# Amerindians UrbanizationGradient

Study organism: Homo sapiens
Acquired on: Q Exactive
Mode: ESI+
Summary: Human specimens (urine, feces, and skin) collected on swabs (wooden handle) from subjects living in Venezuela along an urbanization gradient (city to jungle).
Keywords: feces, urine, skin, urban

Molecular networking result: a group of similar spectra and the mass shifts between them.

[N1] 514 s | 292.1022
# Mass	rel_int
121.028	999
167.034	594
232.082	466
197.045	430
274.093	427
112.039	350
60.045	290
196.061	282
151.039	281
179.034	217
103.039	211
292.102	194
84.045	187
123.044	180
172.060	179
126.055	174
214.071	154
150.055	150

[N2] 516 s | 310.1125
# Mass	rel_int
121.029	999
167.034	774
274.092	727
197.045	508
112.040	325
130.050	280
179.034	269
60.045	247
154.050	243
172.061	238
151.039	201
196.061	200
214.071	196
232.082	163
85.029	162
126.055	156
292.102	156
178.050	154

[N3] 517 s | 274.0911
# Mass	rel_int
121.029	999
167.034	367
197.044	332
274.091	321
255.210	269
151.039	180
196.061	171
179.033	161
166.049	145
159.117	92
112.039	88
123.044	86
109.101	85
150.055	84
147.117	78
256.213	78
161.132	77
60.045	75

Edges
N2 - N1: 18.010 (+H2O)
N2 - N3: 36.021 (+H4O2)

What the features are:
N2: [M+H]+, C11H19NO9, OC(C)=NC1C(O)CC(O)(C(=O)O)OC1C(O)C(O)CO, N-acetylneuraminate [level 2] Ambiguous: Aceneuramic acid (CC(=O)NC(C(O)CC(=O)C(=O)O)C(O)C(O)C(O)CO) fits too.
N1: Ion formula C11H18NO8+; adduct and structure open.
N3: Ion formula probably C11H16NO7+.
